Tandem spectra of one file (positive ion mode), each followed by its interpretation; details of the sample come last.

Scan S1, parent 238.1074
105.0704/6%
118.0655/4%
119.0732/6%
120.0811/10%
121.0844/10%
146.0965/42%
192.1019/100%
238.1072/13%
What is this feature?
[M+H]+ of C12H15NO4; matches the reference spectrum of CC(NC(Cc1ccccc1)C(=O)O)C(=O)O. tR 43 s.
Peak formulas, by exact mass: 105.0704: C8H9+; 118.0655: C8H8N+; 120.0811: C8H10N+ phenylalanine immonium; 146.0965: C10H12N+ (loss of C2H4O4); 192.1019: C11H14NO2+ (loss of CH2O2); 238.1072: precursor

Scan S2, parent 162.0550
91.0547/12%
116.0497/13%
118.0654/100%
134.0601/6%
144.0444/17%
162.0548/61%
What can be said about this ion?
Neutral formula C9H7NO2 ([M+H]+); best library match Indole-3-carboxylic acid, SMILES O=C(O)c1c[nH]c2ccccc12. tR 129 s.
Peak formulas, by exact mass: 91.0547: C7H7+ (loss of C2HNO2); 116.0497: C8H6N+ (loss of CH2O2); 118.0654: C8H8N+ (loss of CO2); 134.0601: C8H8NO+ (loss of CO); 144.0444: C9H6NO+ (loss of H2O); 162.0548: precursor

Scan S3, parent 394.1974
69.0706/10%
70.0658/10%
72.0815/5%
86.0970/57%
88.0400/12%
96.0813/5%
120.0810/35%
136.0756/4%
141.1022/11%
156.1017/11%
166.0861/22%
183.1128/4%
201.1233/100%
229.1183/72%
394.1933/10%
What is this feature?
C19H27N3O6, [M+H]+: Glu-Val-Phe or an isomer (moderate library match). CC(C)C(NC(=O)C(N)CCC(=O)O)C(=O)NC(Cc1ccccc1)C(=O)O. tR 139 s.
Peak formulas, by exact mass: 70.0658: C4H8N+; 72.0815: C4H10N+; 86.0970: C5H12N+; 120.0810: C8H10N+; 136.0756: C8H10NO+; 156.1017: C8H14NO2+; 166.0861: C9H12NO2+; 183.1128: C9H15N2O2+; 201.1233: C9H17N2O3+; 229.1183: C10H17N2O4+; 394.1933: precursor

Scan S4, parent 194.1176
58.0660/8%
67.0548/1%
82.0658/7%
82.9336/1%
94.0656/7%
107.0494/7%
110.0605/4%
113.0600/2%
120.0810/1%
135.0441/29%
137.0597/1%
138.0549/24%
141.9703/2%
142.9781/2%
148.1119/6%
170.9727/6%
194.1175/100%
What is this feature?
Tentative: Isobutamben (C11H15NO2, [M+H]+), Nc1ccc(C(=O)OCC(C)C)cc1, or a close isomer. tR 159 s.
Peak formulas, by exact mass: 58.0660: C3H8N+; 94.0656: C6H8N+; 107.0494: C7H7O+ (loss of C4H9NO); 135.0441: C8H7O2+ (loss of C3H9N); 138.0549: C7H8NO2+ (loss of C4H8); 194.1175: precursor

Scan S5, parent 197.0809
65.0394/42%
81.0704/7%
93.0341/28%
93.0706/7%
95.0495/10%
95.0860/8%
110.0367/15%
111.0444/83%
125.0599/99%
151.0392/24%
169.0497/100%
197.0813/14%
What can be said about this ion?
[M+H]+ of Ethyl vanillate (C10H12O4); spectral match. CCOC(=O)c1ccc(O)c(OC)c1. tR 170 s.
Peak formulas, by exact mass: 65.0394: C5H5+; 93.0341: C6H5O+; 93.0706: C7H9+; 95.0495: C6H7O+; 110.0367: C6H6O2+•; 111.0444: C6H7O2+ (loss of C4H6O2); 125.0599: C7H9O2+ (*c1ccc(O)c(OC)c1); 151.0392: C8H7O3+ (loss of C2H6O); 169.0497: C8H9O4+ (loss of C2H4); 197.0813: precursor

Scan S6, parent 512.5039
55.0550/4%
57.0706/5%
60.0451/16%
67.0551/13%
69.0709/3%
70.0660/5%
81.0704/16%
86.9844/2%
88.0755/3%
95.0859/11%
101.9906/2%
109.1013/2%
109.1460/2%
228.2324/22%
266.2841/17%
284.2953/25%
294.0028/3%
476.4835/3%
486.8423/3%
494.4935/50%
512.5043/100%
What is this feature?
[M+H]+ of C32H65NO3. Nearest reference: Cer 32:0;O2; the fit is partial. tR 445 s.
Peak formulas, by exact mass: 95.0859: C7H11+; 109.1013: C8H13+; 228.2324: C14H30NO+; 266.2841: C18H36N+; 284.2953: C18H38NO+; 476.4835: C32H62NO+ (loss of 2 H2O); 494.4935: C32H64NO2+ (loss of H2O); 512.5043: precursor

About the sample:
Organism: Arthrinium phaeospermum
Acquired on: Q Exactive Plus
Preparation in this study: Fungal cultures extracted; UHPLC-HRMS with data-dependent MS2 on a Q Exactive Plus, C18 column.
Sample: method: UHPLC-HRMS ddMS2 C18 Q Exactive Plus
Title: environmental fungi dataset 01
